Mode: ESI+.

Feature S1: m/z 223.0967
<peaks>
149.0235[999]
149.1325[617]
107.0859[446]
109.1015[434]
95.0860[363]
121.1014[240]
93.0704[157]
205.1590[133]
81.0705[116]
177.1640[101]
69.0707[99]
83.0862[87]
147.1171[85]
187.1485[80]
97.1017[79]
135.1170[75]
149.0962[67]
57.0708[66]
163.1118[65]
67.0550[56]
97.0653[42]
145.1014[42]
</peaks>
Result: Ion C12H15O4+, likely [M+H]+ of C12H14O4; structure open. RT = 821 s.
Fragment ions: m/z 57.0708 C4H9+ (C8H6O4 lost); m/z 67.0550 C5H7+ (C7H8O4 lost); m/z 69.0707 C5H9+ (C7H6O4 lost); m/z 81.0705 C6H9+ (C6H6O4 lost); m/z 83.0862 C6H11+ (C6H4O4 lost); m/z 93.0704 C7H9+ (C5H6O4 lost); m/z 95.0860 C7H11+ (C5H4O4 lost); m/z 97.0653 C6H9O+ (C6H6O3 lost); m/z 107.0859 C8H11+ (C4H4O4 lost); m/z 109.1015 C8H13+ (C4H2O4 lost); m/z 121.1014 C9H13+ (C3H2O4 lost); m/z 135.1170 C10H15+ (C2O4 lost); m/z 145.1014 C11H13+ (CH2O4 lost); m/z 149.0235 C8H5O3+ (C4H10O lost); m/z 149.0962 C10H13O+ (C2H2O3 lost)

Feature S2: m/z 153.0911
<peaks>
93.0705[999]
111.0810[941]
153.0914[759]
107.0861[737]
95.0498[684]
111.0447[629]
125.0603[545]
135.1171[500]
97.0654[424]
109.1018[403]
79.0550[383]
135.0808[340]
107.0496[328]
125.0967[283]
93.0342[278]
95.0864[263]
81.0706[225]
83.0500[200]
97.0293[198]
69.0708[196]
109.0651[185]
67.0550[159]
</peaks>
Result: Composition C9H13O2+; not identified further. RT = 824 s.
Fragment ions: m/z 67.0550 C5H7+ (C4H6O2 lost); m/z 69.0708 C5H9+ (C4H4O2 lost); m/z 79.0550 C6H7+ (C3H6O2 lost); m/z 81.0706 C6H9+ (C3H4O2 lost); m/z 83.0500 C5H7O+ (C4H6O lost); m/z 93.0342 C6H5O+ (C3H8O lost); m/z 93.0705 C7H9+ (C2H4O2 lost); m/z 95.0498 C6H7O+ (C3H6O lost); m/z 95.0864 C7H11+ (C2H2O2 lost); m/z 97.0293 C5H5O2+ (C4H8 lost); m/z 97.0654 C6H9O+ (C3H4O lost); m/z 107.0496 C7H7O+ (C2H6O lost); m/z 107.0861 C8H11+ (CH2O2 lost); m/z 109.0651 C7H9O+ (C2H4O lost); m/z 109.1018 C8H13+ (CO2 lost); m/z 111.0447 C6H7O2+ (C3H6 lost); m/z 111.0810 C7H11O+ (C2H2O lost); m/z 125.0603 C7H9O2+ (C2H4 lost); m/z 125.0967 C8H13O+ (CO lost); m/z 135.0808 C9H11O+ (H2O lost); m/z 153.0914 precursor

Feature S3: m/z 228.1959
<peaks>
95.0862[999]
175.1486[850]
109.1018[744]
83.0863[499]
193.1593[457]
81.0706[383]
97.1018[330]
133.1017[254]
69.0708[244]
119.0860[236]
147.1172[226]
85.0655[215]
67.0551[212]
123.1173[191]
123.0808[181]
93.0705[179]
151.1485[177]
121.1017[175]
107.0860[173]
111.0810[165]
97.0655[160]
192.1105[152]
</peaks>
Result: Composition C13H26NO2+; not identified further. RT = 824 s.
Fragment ions: m/z 67.0551 C5H7+ (C8H19NO2 lost); m/z 69.0708 C5H9+ (C8H17NO2 lost); m/z 81.0706 C6H9+ (C7H17NO2 lost); m/z 83.0863 C6H11+ (C7H15NO2 lost); m/z 85.0655 C5H9O+ (C8H17NO lost); m/z 93.0705 C7H9+ (C6H17NO2 lost); m/z 95.0862 C7H11+ (C6H15NO2 lost); m/z 97.0655 C6H9O+ (C7H17NO lost); m/z 97.1018 C7H13+ (C6H13NO2 lost); m/z 107.0860 C8H11+ (C5H15NO2 lost); m/z 109.1018 C8H13+ (C5H13NO2 lost); m/z 111.0810 C7H11O+ (C6H15NO lost); m/z 119.0860 C9H11+ (C4H15NO2 lost); m/z 121.1017 C9H13+ (C4H13NO2 lost); m/z 123.0808 C8H11O+ (C5H15NO lost); m/z 123.1173 C9H15+ (C4H11NO2 lost); m/z 133.1017 C10H13+ (C3H13NO2 lost); m/z 147.1172 C11H15+ (C2H11NO2 lost); m/z 151.1485 C11H19+ (C2H7NO2 lost); m/z 175.1486 C13H19+ (2 H2O + NH3 lost); m/z 193.1593 C13H21O+ (H2O + NH3 lost)

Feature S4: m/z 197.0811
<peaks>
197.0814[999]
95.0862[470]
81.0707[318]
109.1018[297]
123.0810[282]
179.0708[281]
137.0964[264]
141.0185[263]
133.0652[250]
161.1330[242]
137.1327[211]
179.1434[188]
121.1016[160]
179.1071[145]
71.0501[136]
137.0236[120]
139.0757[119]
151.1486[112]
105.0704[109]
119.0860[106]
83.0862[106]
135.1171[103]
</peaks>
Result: Ion C10H13O4+, likely [M+H]+ of C10H12O4; structure open. RT = 824 s.
Fragment ions: m/z 71.0501 C4H7O+ (C6H6O3 lost); m/z 81.0707 C6H9+ (C4H4O4 lost); m/z 83.0862 C6H11+ (C4H2O4 lost); m/z 95.0862 C7H11+ (C3H2O4 lost); m/z 105.0704 C8H9+ (C2H4O4 lost); m/z 109.1018 C8H13+ (C2O4 lost); m/z 119.0860 C9H11+ (CH2O4 lost); m/z 123.0810 C8H11O+ (C2H2O3 lost); m/z 133.0652 C9H9O+ (CH2O2 + H2O lost); m/z 137.0236 C7H5O3+ (C3H8O lost); m/z 139.0757 C8H11O2+ (C2H2O2 lost); m/z 141.0185 C6H5O4+ (C4H8 lost); m/z 179.0708 C10H11O3+ (H2O lost); m/z 197.0814 precursor
Chance of each structure for C10H12O4 [M+H]+: Cantharidin, CC12C(=O)OC(=O)C1(C)C1CCC2O1, p=0.27; other, p=0.73

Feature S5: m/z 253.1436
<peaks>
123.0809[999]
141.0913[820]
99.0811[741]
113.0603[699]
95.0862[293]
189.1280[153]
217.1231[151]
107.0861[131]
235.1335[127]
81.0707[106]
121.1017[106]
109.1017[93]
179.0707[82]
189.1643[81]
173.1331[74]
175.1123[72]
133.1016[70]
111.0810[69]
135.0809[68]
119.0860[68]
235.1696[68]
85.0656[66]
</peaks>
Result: Composition C14H21O4+; not identified further. RT = 825 s.
Fragment ions: m/z 81.0707 C6H9+ (C8H12O4 lost); m/z 85.0656 C5H9O+ (C9H12O3 lost); m/z 95.0862 C7H11+ (C7H10O4 lost); m/z 99.0811 C6H11O+ (C8H10O3 lost); m/z 107.0861 C8H11+ (C6H10O4 lost); m/z 109.1017 C8H13+ (C6H8O4 lost); m/z 111.0810 C7H11O+ (C7H10O3 lost); m/z 113.0603 C6H9O2+ (C8H12O2 lost); m/z 119.0860 C9H11+ (C5H10O4 lost); m/z 121.1017 C9H13+ (C5H8O4 lost); m/z 123.0809 C8H11O+ (C6H10O3 lost); m/z 133.1016 C10H13+ (C4H8O4 lost); m/z 135.0809 C9H11O+ (C5H10O3 lost); m/z 141.0913 C8H13O2+ (C6H8O2 lost); m/z 173.1331 C13H17+ (CH4O4 lost); m/z 175.1123 C12H15O+ (C2H6O3 lost); m/z 179.0707 C10H11O3+ (C4H10O lost); m/z 189.1280 C13H17O+ (CH2O2 + H2O lost); m/z 217.1231 C14H17O2+ (2 H2O lost); m/z 235.1335 C14H19O3+ (H2O lost)

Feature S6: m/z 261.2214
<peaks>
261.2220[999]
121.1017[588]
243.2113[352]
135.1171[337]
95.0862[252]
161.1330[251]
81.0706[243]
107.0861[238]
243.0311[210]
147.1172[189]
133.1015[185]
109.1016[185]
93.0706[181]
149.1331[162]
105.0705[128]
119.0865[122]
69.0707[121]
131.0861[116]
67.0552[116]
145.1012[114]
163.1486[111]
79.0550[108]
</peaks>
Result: Level 4: C18H29O+. RT = 827 s.
Fragment ions: m/z 67.0552 C5H7+ (C13H22O lost); m/z 69.0707 C5H9+ (C13H20O lost); m/z 79.0550 C6H7+ (C12H22O lost); m/z 81.0706 C6H9+ (C12H20O lost); m/z 93.0706 C7H9+ (C11H20O lost); m/z 95.0862 C7H11+ (C11H18O lost); m/z 105.0705 C8H9+ (C10H20O lost); m/z 107.0861 C8H11+ (C10H18O lost); m/z 109.1016 C8H13+ (C10H16O lost); m/z 119.0865 C9H11+ (C9H18O lost); m/z 121.1017 C9H13+ (C9H16O lost); m/z 131.0861 C10H11+ (C8H18O lost); m/z 133.1015 C10H13+ (C8H16O lost); m/z 135.1171 C10H15+ (C8H14O lost); m/z 145.1012 C11H13+ (C7H16O lost); m/z 147.1172 C11H15+ (C7H14O lost); m/z 149.1331 C11H17+ (C7H12O lost); m/z 161.1330 C12H17+ (C6H12O lost); m/z 163.1486 C12H19+ (C6H10O lost); m/z 243.2113 C18H27+ (H2O lost); m/z 261.2220 precursor

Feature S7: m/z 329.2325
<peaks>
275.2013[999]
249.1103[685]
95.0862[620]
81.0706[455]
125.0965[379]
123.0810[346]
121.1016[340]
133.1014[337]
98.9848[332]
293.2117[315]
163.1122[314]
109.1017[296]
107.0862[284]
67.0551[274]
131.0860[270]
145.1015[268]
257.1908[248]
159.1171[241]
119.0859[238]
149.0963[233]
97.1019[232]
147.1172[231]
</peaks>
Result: Composition C18H33O5+; not identified further. RT = 827 s.
Fragment ions: m/z 67.0551 C5H7+; m/z 81.0706 C6H9+; m/z 95.0862 C7H11+; m/z 97.1019 C7H13+; m/z 107.0862 C8H11+; m/z 109.1017 C8H13+; m/z 119.0859 C9H11+; m/z 121.1016 C9H13+; m/z 123.0810 C8H11O+; m/z 125.0965 C8H13O+; m/z 131.0860 C10H11+ (C8H22O5 lost); m/z 133.1014 C10H13+ (C8H20O5 lost); m/z 145.1015 C11H13+ (C7H20O5 lost); m/z 147.1172 C11H15+ (C7H18O5 lost); m/z 149.0963 C10H13O+ (C8H20O4 lost); m/z 159.1171 C12H15+ (C6H18O5 lost); m/z 163.1122 C11H15O+ (C7H18O4 lost); m/z 257.1908 C18H25O+ (H8O4 lost); m/z 275.2013 C18H27O2+ (3 H2O lost); m/z 293.2117 C18H29O3+ (2 H2O lost)

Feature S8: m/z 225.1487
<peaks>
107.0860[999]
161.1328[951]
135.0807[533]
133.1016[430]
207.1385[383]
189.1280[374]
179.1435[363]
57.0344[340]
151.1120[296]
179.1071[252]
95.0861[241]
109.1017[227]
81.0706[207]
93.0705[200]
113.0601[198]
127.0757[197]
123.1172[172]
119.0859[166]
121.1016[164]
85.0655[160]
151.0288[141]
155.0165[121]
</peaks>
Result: Ion C13H21O3+, likely [M+H]+ of C13H20O3; structure open. RT = 828 s.
Fragment ions: m/z 57.0344 C3H5O+ (C10H16O2 lost); m/z 81.0706 C6H9+ (C7H12O3 lost); m/z 85.0655 C5H9O+ (C8H12O2 lost); m/z 93.0705 C7H9+ (C6H12O3 lost); m/z 95.0861 C7H11+ (C6H10O3 lost); m/z 107.0860 C8H11+ (C5H10O3 lost); m/z 109.1017 C8H13+ (C5H8O3 lost); m/z 113.0601 C6H9O2+ (C7H12O lost); m/z 119.0859 C9H11+ (C4H10O3 lost); m/z 121.1016 C9H13+ (C4H8O3 lost); m/z 123.1172 C9H15+ (C4H6O3 lost); m/z 127.0757 C7H11O2+ (C6H10O lost); m/z 133.1016 C10H13+ (C3H8O3 lost); m/z 135.0807 C9H11O+ (C4H10O2 lost); m/z 151.1120 C10H15O+ (C3H6O2 lost); m/z 161.1328 C12H17+ (CH2O2 + H2O lost); m/z 179.1071 C11H15O2+ (C2H6O lost); m/z 179.1435 C12H19O+ (CH2O2 lost); m/z 189.1280 C13H17O+ (2 H2O lost); m/z 207.1385 C13H19O2+ (H2O lost)

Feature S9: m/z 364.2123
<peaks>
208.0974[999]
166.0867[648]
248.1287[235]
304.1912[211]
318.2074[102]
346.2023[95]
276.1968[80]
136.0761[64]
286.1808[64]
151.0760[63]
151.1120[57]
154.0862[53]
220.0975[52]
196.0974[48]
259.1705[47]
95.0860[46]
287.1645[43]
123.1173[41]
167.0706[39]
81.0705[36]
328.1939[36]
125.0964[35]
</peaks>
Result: Ion C20H30NO5+, likely [M+H]+ of C20H29NO5; structure open. RT = 828 s.
Fragment ions: m/z 95.0860 C7H11+; m/z 123.1173 C9H15+; m/z 136.0761 C8H10NO+; m/z 151.0760 C9H11O2+; m/z 151.1120 C10H15O+; m/z 154.0862 C8H12NO2+; m/z 166.0867 C9H12NO2+ (C11H18O3 lost); m/z 196.0974 C10H14NO3+ (C10H16O2 lost); m/z 208.0974 C11H14NO3+ (C9H16O2 lost); m/z 220.0975 C12H14NO3+ (C8H16O2 lost); m/z 248.1287 C14H18NO3+ (C6H12O2 lost); m/z 259.1705 C17H23O2+ (C3H7NO3 lost); m/z 276.1968 C17H26NO2+ (C3H4O3 lost); m/z 286.1808 C18H24NO2+ (C2H6O3 lost); m/z 287.1645 C18H23O3+ (C2H7NO2 lost); m/z 304.1912 C18H26NO3+ (C2H4O2 lost); m/z 318.2074 C19H28NO3+ (CH2O2 lost); m/z 346.2023 C20H28NO4+ (H2O lost)

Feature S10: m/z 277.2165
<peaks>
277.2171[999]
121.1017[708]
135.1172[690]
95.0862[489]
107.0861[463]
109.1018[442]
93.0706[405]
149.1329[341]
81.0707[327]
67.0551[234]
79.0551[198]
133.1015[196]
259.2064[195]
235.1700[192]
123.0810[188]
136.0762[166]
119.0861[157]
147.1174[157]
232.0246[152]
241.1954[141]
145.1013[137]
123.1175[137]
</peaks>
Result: Level 4: C18H29O2+. RT = 828 s.
Fragment ions: m/z 67.0551 C5H7+; m/z 79.0551 C6H7+ (C12H22O2 lost); m/z 81.0707 C6H9+ (C12H20O2 lost); m/z 93.0706 C7H9+ (C11H20O2 lost); m/z 95.0862 C7H11+ (C11H18O2 lost); m/z 107.0861 C8H11+ (C10H18O2 lost); m/z 109.1018 C8H13+ (C10H16O2 lost); m/z 119.0861 C9H11+ (C9H18O2 lost); m/z 121.1017 C9H13+ (C9H16O2 lost); m/z 123.0810 C8H11O+ (C10H18O lost); m/z 123.1175 C9H15+ (C9H14O2 lost); m/z 133.1015 C10H13+ (C8H16O2 lost); m/z 135.1172 C10H15+ (C8H14O2 lost); m/z 145.1013 C11H13+ (C7H16O2 lost); m/z 147.1174 C11H15+ (C7H14O2 lost); m/z 149.1329 C11H17+ (C7H12O2 lost); m/z 235.1700 C15H23O2+ (C3H6 lost); m/z 241.1954 C18H25+ (2 H2O lost); m/z 259.2064 C18H27O+ (H2O lost); m/z 277.2171 precursor

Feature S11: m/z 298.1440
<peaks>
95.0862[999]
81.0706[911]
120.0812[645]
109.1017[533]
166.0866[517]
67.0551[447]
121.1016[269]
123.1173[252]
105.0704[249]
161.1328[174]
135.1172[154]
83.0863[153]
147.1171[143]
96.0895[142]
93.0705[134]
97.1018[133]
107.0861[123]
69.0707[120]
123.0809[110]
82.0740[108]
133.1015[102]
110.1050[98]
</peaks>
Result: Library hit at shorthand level: FA 9:4 amide of phenylalanine | C18H19NO3 | [M+H]+. (N-acyl amide). RT = 828 s.
Fragment ions: m/z 67.0551 C5H7+; m/z 69.0707 C5H9+; m/z 81.0706 C6H9+; m/z 83.0863 C6H11+; m/z 93.0705 C7H9+; m/z 95.0862 C7H11+; m/z 97.1018 C7H13+; m/z 105.0704 C8H9+ (C10H11NO3 lost); m/z 107.0861 C8H11+ (C10H9NO3 lost); m/z 109.1017 C8H13+ (C10H7NO3 lost); m/z 120.0812 C8H10N+ (C10H10O3 lost); m/z 121.1016 C9H13+ (C9H7NO3 lost); m/z 123.0809 C8H11O+ (C10H9NO2 lost); m/z 123.1173 C9H15+ (C9H5NO3 lost); m/z 133.1015 C10H13+ (C8H7NO3 lost); m/z 135.1172 C10H15+ (C8H5NO3 lost); m/z 147.1171 C11H15+ (C7H5NO3 lost); m/z 161.1328 C12H17+ (C6H3NO3 lost); m/z 166.0866 C9H12NO2+ (C9H8O lost)

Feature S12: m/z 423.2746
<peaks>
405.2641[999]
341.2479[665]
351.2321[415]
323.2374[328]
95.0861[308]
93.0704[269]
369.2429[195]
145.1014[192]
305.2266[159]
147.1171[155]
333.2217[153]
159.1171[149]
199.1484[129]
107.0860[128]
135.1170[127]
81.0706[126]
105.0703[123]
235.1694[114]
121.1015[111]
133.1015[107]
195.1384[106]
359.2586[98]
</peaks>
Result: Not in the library, but it fragments like 12-Ketolithocholic acid (CC(CCC(=O)O)C1CCC2C3CCC4CC(O)CCC4(C)C3CC(=O)C12C) offset by +31.9898 = +O2. So [M+H]+ of C24H38O6. The link is tentative. RT = 829 s.
Fragment ions: m/z 81.0706 C6H9+; m/z 93.0704 C7H9+; m/z 95.0861 C7H11+; m/z 105.0703 C8H9+; m/z 107.0860 C8H11+; m/z 121.1015 C9H13+; m/z 133.1015 C10H13+; m/z 135.1170 C10H15+; m/z 145.1014 C11H13+; m/z 147.1171 C11H15+; m/z 159.1171 C12H15+; m/z 195.1384 C12H19O2+; m/z 199.1484 C15H19+; m/z 341.2479 C23H33O2+ (CH6O4 lost); m/z 351.2321 C24H31O2+ (H8O4 lost); m/z 359.2586 C23H35O3+ (CH2O2 + H2O lost); m/z 369.2429 C24H33O3+ (3 H2O lost); m/z 405.2641 C24H37O5+ (H2O lost)

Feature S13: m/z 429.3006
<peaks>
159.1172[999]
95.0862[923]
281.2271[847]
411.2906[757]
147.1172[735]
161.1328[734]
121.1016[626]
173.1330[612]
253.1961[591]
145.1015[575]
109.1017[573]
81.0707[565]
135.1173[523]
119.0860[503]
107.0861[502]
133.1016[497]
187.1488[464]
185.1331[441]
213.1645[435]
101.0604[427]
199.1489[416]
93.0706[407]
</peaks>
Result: Level 3: related to the [M+H-2H2O]+ ion of Muricholic acid, CC(CCC(=O)O)C1CCC2C3C(O)C(O)C4CC(O)CCC4(C)C3CCC12C, with +C3H4O (+56.0262 Da). Ion formula C27H41O4+. The scaffold is a hypothesis. RT = 829 s.
Fragment ions: m/z 81.0707 C6H9+; m/z 93.0706 C7H9+; m/z 95.0862 C7H11+; m/z 101.0604 C5H9O2+; m/z 107.0861 C8H11+; m/z 109.1017 C8H13+; m/z 119.0860 C9H11+; m/z 121.1016 C9H13+; m/z 133.1016 C10H13+; m/z 135.1173 C10H15+; m/z 145.1015 C11H13+; m/z 147.1172 C11H15+; m/z 159.1172 C12H15+; m/z 161.1328 C12H17+; m/z 173.1330 C13H17+; m/z 185.1331 C14H17+; m/z 187.1488 C14H19+; m/z 199.1489 C15H19+; m/z 213.1645 C16H21+; m/z 411.2906 C27H39O3+ (H2O lost)

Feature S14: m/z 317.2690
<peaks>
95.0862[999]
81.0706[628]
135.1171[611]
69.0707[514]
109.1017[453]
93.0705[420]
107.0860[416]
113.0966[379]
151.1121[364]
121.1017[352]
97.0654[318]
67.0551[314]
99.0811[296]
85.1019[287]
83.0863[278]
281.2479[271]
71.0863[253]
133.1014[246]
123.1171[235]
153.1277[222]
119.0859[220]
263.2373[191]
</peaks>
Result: Ion C18H37O4+, likely [M+H]+ of C18H36O4; structure open. RT = 829 s.
Fragment ions: m/z 67.0551 C5H7+; m/z 69.0707 C5H9+; m/z 71.0863 C5H11+; m/z 81.0706 C6H9+; m/z 83.0863 C6H11+; m/z 85.1019 C6H13+; m/z 93.0705 C7H9+; m/z 95.0862 C7H11+; m/z 97.0654 C6H9O+; m/z 99.0811 C6H11O+; m/z 107.0860 C8H11+; m/z 109.1017 C8H13+; m/z 113.0966 C7H13O+; m/z 119.0859 C9H11+ (C9H26O4 lost); m/z 121.1017 C9H13+ (C9H24O4 lost); m/z 123.1171 C9H15+ (C9H22O4 lost); m/z 133.1014 C10H13+ (C8H24O4 lost); m/z 135.1171 C10H15+ (C8H22O4 lost); m/z 151.1121 C10H15O+ (C8H22O3 lost); m/z 153.1277 C10H17O+ (C8H20O3 lost); m/z 263.2373 C18H31O+ (3 H2O lost); m/z 281.2479 C18H33O2+ (2 H2O lost)
Chance of each structure for C18H36O4 [M+H]+: 9,10-Dihydroxystearic acid, CCCCCCCCC(O)C(O)CCCCCCCC(=O)O, p=0.06; 11,12-dihydroxyoctadecanoic acid, CCCCCCC(O)C(O)CCCCCCCCCC(=O)O, p=0.06; other, p=0.88

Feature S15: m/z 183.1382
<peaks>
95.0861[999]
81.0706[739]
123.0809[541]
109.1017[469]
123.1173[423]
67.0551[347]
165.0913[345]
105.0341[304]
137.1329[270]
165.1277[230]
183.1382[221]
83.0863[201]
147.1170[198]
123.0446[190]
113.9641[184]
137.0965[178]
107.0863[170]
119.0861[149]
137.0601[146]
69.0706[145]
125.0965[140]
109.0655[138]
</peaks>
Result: Ion C11H19O2+, likely [M+H]+ of C11H18O2; structure open. RT = 831 s.
Fragment ions: m/z 67.0551 C5H7+ (C6H12O2 lost); m/z 69.0706 C5H9+ (C6H10O2 lost); m/z 81.0706 C6H9+ (C5H10O2 lost); m/z 83.0863 C6H11+ (C5H8O2 lost); m/z 95.0861 C7H11+ (C4H8O2 lost); m/z 107.0863 C8H11+ (C3H8O2 lost); m/z 109.0655 C7H9O+ (C4H10O lost); m/z 109.1017 C8H13+ (C3H6O2 lost); m/z 119.0861 C9H11+ (C2H8O2 lost); m/z 123.0809 C8H11O+ (C3H8O lost); m/z 123.1173 C9H15+ (C2H4O2 lost); m/z 125.0965 C8H13O+ (C3H6O lost); m/z 137.0965 C9H13O+ (C2H6O lost); m/z 137.1329 C10H17+ (CH2O2 lost); m/z 147.1170 C11H15+ (2 H2O lost); m/z 165.1277 C11H17O+ (H2O lost); m/z 183.1382 precursor

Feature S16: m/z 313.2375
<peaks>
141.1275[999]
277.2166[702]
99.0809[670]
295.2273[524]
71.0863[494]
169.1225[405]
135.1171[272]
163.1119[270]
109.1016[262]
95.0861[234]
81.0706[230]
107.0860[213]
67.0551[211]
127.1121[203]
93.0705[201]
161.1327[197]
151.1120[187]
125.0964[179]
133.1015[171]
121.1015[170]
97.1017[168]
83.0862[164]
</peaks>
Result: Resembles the [M+H]+ spectrum of FA 18:2;O (m/z 297.2424); the precursor differs by +O. Formula C18H32O4, [M+H]+. Treat the relationship as a lead only. RT = 831 s.
Fragment ions: m/z 67.0551 C5H7+; m/z 71.0863 C5H11+; m/z 81.0706 C6H9+; m/z 83.0862 C6H11+; m/z 93.0705 C7H9+; m/z 95.0861 C7H11+; m/z 97.1017 C7H13+; m/z 99.0809 C6H11O+; m/z 107.0860 C8H11+; m/z 109.1016 C8H13+; m/z 121.1015 C9H13+ (C9H20O4 lost); m/z 125.0964 C8H13O+ (C10H20O3 lost); m/z 127.1121 C8H15O+ (C10H18O3 lost); m/z 133.1015 C10H13+ (C8H20O4 lost); m/z 135.1171 C10H15+ (C8H18O4 lost); m/z 151.1120 C10H15O+ (C8H18O3 lost); m/z 161.1327 C12H17+ (C6H16O4 lost); m/z 163.1119 C11H15O+ (C7H18O3 lost); m/z 169.1225 C10H17O2+ (C8H16O2 lost); m/z 277.2166 C18H29O2+ (2 H2O lost); m/z 295.2273 C18H31O3+ (H2O lost)

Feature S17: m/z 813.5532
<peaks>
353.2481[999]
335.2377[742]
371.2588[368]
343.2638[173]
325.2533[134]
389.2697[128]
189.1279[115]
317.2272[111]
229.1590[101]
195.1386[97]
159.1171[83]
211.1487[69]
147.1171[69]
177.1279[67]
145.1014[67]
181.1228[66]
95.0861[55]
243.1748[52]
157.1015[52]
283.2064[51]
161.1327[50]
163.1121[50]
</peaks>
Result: Composition C48H77O10+; not identified further. Likely class: Steroids and steroid derivatives. RT = 832 s.
Fragment ions: m/z 95.0861 C7H11+; m/z 145.1014 C11H13+; m/z 147.1171 C11H15+; m/z 157.1015 C12H13+; m/z 159.1171 C12H15+; m/z 161.1327 C12H17+; m/z 163.1121 C11H15O+; m/z 177.1279 C12H17O+; m/z 181.1228 C11H17O2+; m/z 189.1279 C13H17O+; m/z 195.1386 C12H19O2+; m/z 211.1487 C16H19+; m/z 229.1590 C16H21O+; m/z 243.1748 C17H23O+; m/z 283.2064 C20H27O+; m/z 317.2272 C24H29+; m/z 325.2533 C23H33O+; m/z 335.2377 C24H31O+; m/z 343.2638 C23H35O2+; m/z 353.2481 C24H33O2+; m/z 371.2588 C24H35O3+; m/z 389.2697 C24H37O4+
Chance of each structure for C24H38O5 [2M+H]+: CC(CCC(=O)O)C1CCC2C3C(O)C(=O)C4CC(O)CCC4(C)C3CCC12C, p=0.14; other, p=0.86

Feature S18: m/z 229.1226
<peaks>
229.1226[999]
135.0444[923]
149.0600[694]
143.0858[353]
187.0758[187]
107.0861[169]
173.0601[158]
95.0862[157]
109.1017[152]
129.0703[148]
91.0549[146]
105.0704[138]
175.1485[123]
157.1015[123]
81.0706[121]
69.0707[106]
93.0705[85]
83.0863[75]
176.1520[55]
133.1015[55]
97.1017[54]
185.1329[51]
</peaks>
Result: Composition C15H17O2+; not identified further. RT = 833 s.
Fragment ions: m/z 69.0707 C5H9+ (C10H8O2 lost); m/z 81.0706 C6H9+ (C9H8O2 lost); m/z 83.0863 C6H11+ (C9H6O2 lost); m/z 91.0549 C7H7+ (C8H10O2 lost); m/z 93.0705 C7H9+ (C8H8O2 lost); m/z 95.0862 C7H11+ (C8H6O2 lost); m/z 97.1017 C7H13+ (C8H4O2 lost); m/z 105.0704 C8H9+ (C7H8O2 lost); m/z 107.0861 C8H11+ (C7H6O2 lost); m/z 109.1017 C8H13+ (C7H4O2 lost); m/z 129.0703 C10H9+ (C5H8O2 lost); m/z 133.1015 C10H13+ (C5H4O2 lost); m/z 135.0444 C8H7O2+ (C7H10 lost); m/z 143.0858 C11H11+ (C4H6O2 lost); m/z 149.0600 C9H9O2+ (C6H8 lost); m/z 157.1015 C12H13+ (C3H4O2 lost); m/z 173.0601 C11H9O2+ (C4H8 lost); m/z 185.1329 C14H17+ (CO2 lost); m/z 187.0758 C12H11O2+ (C3H6 lost); m/z 229.1226 precursor

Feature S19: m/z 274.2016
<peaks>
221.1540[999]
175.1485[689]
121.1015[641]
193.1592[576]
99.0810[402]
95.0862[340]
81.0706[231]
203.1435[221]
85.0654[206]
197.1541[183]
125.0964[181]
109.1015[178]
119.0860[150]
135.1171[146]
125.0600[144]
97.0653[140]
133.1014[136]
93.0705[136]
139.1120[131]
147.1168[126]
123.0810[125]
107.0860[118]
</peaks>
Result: Composition C14H28NO4+; not identified further. RT = 833 s.
Fragment ions: m/z 81.0706 C6H9+ (C8H19NO4 lost); m/z 85.0654 C5H9O+ (C9H19NO3 lost); m/z 93.0705 C7H9+ (C7H19NO4 lost); m/z 95.0862 C7H11+ (C7H17NO4 lost); m/z 97.0653 C6H9O+ (C8H19NO3 lost); m/z 99.0810 C6H11O+ (C8H17NO3 lost); m/z 107.0860 C8H11+ (C6H17NO4 lost); m/z 109.1015 C8H13+ (C6H15NO4 lost); m/z 119.0860 C9H11+ (C5H17NO4 lost); m/z 121.1015 C9H13+ (C5H15NO4 lost); m/z 123.0810 C8H11O+ (C6H17NO3 lost); m/z 125.0600 C7H9O2+ (C7H19NO2 lost); m/z 125.0964 C8H13O+ (C6H15NO3 lost); m/z 133.1014 C10H13+ (C4H15NO4 lost); m/z 135.1171 C10H15+ (C4H13NO4 lost); m/z 139.1120 C9H15O+ (C5H13NO3 lost); m/z 147.1168 C11H15+ (C3H13NO4 lost); m/z 175.1485 C13H19+ (CH9NO4 lost); m/z 193.1592 C13H21O+ (CH7NO3 lost); m/z 197.1541 C12H21O2+ (C2H7NO2 lost); m/z 203.1435 C14H19O+ (H9NO3 lost); m/z 221.1540 C14H21O2+ (2 H2O + NH3 lost)

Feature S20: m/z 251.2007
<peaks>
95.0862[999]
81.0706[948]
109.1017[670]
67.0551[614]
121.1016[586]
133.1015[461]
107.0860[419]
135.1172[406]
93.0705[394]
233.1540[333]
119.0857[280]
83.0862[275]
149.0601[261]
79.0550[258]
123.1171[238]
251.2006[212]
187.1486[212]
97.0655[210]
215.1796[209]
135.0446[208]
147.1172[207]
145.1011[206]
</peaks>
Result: Composition C16H27O2+; not identified further. Likely class: Fatty Acyls. RT = 834 s.
Fragment ions: m/z 67.0551 C5H7+ (C11H20O2 lost); m/z 79.0550 C6H7+ (C10H20O2 lost); m/z 81.0706 C6H9+ (C10H18O2 lost); m/z 83.0862 C6H11+ (C10H16O2 lost); m/z 93.0705 C7H9+ (C9H18O2 lost); m/z 95.0862 C7H11+ (C9H16O2 lost); m/z 97.0655 C6H9O+ (C10H18O lost); m/z 107.0860 C8H11+ (C8H16O2 lost); m/z 109.1017 C8H13+ (C8H14O2 lost); m/z 119.0857 C9H11+ (C7H16O2 lost); m/z 121.1016 C9H13+ (C7H14O2 lost); m/z 123.1171 C9H15+ (C7H12O2 lost); m/z 133.1015 C10H13+ (C6H14O2 lost); m/z 135.1172 C10H15+ (C6H12O2 lost); m/z 147.1172 C11H15+ (C5H12O2 lost); m/z 187.1486 C14H19+ (C2H8O2 lost); m/z 215.1796 C16H23+ (2 H2O lost); m/z 251.2006 precursor

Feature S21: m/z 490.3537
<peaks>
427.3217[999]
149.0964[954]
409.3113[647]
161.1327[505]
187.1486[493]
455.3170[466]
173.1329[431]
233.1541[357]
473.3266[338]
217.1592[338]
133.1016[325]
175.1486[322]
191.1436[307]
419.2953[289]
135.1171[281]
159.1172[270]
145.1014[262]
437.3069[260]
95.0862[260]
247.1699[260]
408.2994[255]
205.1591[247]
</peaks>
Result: Composition C29H48NO5+; not identified further. RT = 835 s.
Fragment ions: m/z 95.0862 C7H11+; m/z 133.1016 C10H13+; m/z 135.1171 C10H15+; m/z 145.1014 C11H13+; m/z 149.0964 C10H13O+; m/z 159.1172 C12H15+; m/z 161.1327 C12H17+; m/z 173.1329 C13H17+; m/z 175.1486 C13H19+; m/z 187.1486 C14H19+; m/z 191.1436 C13H19O+; m/z 205.1591 C14H21O+; m/z 217.1592 C15H21O+; m/z 233.1541 C15H21O2+; m/z 247.1699 C16H23O2+; m/z 409.3113 C28H41O2+ (CH7NO3 lost); m/z 419.2953 C29H39O2+ (H9NO3 lost); m/z 427.3217 C28H43O3+ (CH5NO2 lost); m/z 437.3069 C29H41O3+ (2 H2O + NH3 lost); m/z 455.3170 C29H43O4+ (H2O + NH3 lost); m/z 473.3266 C29H45O5+ (NH3 lost)

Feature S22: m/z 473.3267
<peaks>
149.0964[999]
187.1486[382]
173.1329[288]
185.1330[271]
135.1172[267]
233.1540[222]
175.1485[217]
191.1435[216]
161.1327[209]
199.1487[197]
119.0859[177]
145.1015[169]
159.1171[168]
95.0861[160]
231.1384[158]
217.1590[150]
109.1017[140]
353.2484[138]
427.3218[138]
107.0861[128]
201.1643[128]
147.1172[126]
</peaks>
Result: Level 3: related to the [M+H]+ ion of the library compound, C=C(C)C1CCC2(C(=O)O)CCC3(C)C(CCC4C5(C)CCC(=O)C(C)(C)C5C(O)CC43C)C12, with +O -CH2 (+1.9793 Da). Ion C29H45O5+, neutral C29H44O5. The scaffold is a hypothesis. May be an in-source fragment of S21. RT = 836 s.
Fragment ions: m/z 95.0861 C7H11+; m/z 107.0861 C8H11+; m/z 109.1017 C8H13+; m/z 119.0859 C9H11+; m/z 135.1172 C10H15+; m/z 145.1015 C11H13+; m/z 147.1172 C11H15+; m/z 149.0964 C10H13O+; m/z 159.1171 C12H15+; m/z 161.1327 C12H17+; m/z 173.1329 C13H17+; m/z 175.1485 C13H19+; m/z 185.1330 C14H17+; m/z 187.1486 C14H19+; m/z 191.1435 C13H19O+; m/z 199.1487 C15H19+; m/z 201.1643 C15H21+; m/z 217.1590 C15H21O+; m/z 233.1540 C15H21O2+

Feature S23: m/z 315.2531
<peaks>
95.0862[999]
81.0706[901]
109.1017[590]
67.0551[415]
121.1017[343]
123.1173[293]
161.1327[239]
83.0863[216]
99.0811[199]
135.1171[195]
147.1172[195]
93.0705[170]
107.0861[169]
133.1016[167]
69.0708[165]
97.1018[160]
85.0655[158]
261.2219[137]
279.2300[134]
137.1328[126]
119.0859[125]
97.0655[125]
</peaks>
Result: Ion C18H35O4+, likely [M+H]+ of C18H34O4; structure open. RT = 838 s.
Fragment ions: m/z 67.0551 C5H7+; m/z 69.0708 C5H9+; m/z 81.0706 C6H9+; m/z 83.0863 C6H11+; m/z 85.0655 C5H9O+; m/z 93.0705 C7H9+; m/z 95.0862 C7H11+; m/z 97.0655 C6H9O+; m/z 97.1018 C7H13+; m/z 99.0811 C6H11O+; m/z 107.0861 C8H11+; m/z 109.1017 C8H13+; m/z 119.0859 C9H11+ (C9H24O4 lost); m/z 121.1017 C9H13+ (C9H22O4 lost); m/z 123.1173 C9H15+ (C9H20O4 lost); m/z 133.1016 C10H13+ (C8H22O4 lost); m/z 135.1171 C10H15+ (C8H20O4 lost); m/z 137.1328 C10H17+ (C8H18O4 lost); m/z 147.1172 C11H15+ (C7H20O4 lost); m/z 161.1327 C12H17+ (C6H18O4 lost); m/z 261.2219 C18H29O+ (3 H2O lost)
Chance of each structure for C18H34O4 [M+H]+: 18-hydroxy-(9,10)-epoxy-octadecanoate, O=C(O)CCCCCCCC1OC1CCCCCCCCO, p=0.10; other, p=0.90

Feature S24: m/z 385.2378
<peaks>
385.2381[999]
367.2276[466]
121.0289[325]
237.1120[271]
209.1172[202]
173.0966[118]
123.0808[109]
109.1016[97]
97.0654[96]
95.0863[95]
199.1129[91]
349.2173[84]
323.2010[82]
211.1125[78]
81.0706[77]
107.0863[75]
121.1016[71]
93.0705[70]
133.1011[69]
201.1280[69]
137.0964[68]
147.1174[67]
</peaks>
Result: Composition C24H33O4+; not identified further. RT = 838 s.
Fragment ions: m/z 81.0706 C6H9+; m/z 93.0705 C7H9+; m/z 95.0863 C7H11+; m/z 97.0654 C6H9O+; m/z 107.0863 C8H11+; m/z 109.1016 C8H13+; m/z 121.0289 C7H5O2+; m/z 121.1016 C9H13+; m/z 123.0808 C8H11O+; m/z 133.1011 C10H13+; m/z 137.0964 C9H13O+; m/z 147.1174 C11H15+; m/z 173.0966 C12H13O+; m/z 199.1129 C14H15O+ (C10H18O3 lost); m/z 201.1280 C14H17O+ (C10H16O3 lost); m/z 209.1172 C12H17O3+ (C12H16O lost); m/z 211.1125 C15H15O+ (C9H18O3 lost); m/z 323.2010 C22H27O2+ (C2H6O2 lost); m/z 349.2173 C24H29O2+ (2 H2O lost); m/z 367.2276 C24H31O3+ (H2O lost); m/z 385.2381 precursor

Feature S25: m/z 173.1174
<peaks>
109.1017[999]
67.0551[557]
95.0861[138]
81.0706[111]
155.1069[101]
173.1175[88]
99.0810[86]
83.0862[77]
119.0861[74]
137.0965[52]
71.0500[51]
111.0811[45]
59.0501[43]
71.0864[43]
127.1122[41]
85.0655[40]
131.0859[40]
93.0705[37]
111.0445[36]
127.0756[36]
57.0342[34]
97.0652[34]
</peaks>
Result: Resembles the [M+H]+ spectrum of FA 9:2 (m/z 155.1067); the precursor differs by +H2O. Ion formula C9H17O3+. Suggests water added: a hydrated form, or a less dehydrated ion of the same compound. The link is tentative. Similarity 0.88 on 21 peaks. RT = 838 s.
Fragment ions: m/z 57.0342 C3H5O+ (C6H12O2 lost); m/z 59.0501 C3H7O+ (C6H10O2 lost); m/z 67.0551 C5H7+ (C4H10O3 lost); m/z 71.0500 C4H7O+ (C5H10O2 lost); m/z 81.0706 C6H9+ (C3H8O3 lost); m/z 83.0862 C6H11+ (C3H6O3 lost); m/z 85.0655 C5H9O+ (C4H8O2 lost); m/z 93.0705 C7H9+ (C2H8O3 lost); m/z 95.0861 C7H11+ (C2H6O3 lost); m/z 97.0652 C6H9O+ (C3H8O2 lost); m/z 99.0810 C6H11O+ (C3H6O2 lost); m/z 109.1017 C8H13+ (CH2O2 + H2O lost); m/z 111.0811 C7H11O+ (C2H6O2 lost); m/z 119.0861 C9H11+ (3 H2O lost); m/z 127.0756 C7H11O2+ (C2H6O lost); m/z 127.1122 C8H15O+ (CH2O2 lost); m/z 137.0965 C9H13O+ (2 H2O lost); m/z 155.1069 C9H15O2+ (H2O lost); m/z 173.1175 precursor

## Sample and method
Organism: Mus musculus
MS platform: Q-Exactive
Study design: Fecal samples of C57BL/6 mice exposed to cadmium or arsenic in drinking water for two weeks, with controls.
Sample metadata: method: nanoLC Q-Exactive positive DDA; medium: drinking water; time: 2 weeks exposure; strain: C57BL/6; material: feces
Data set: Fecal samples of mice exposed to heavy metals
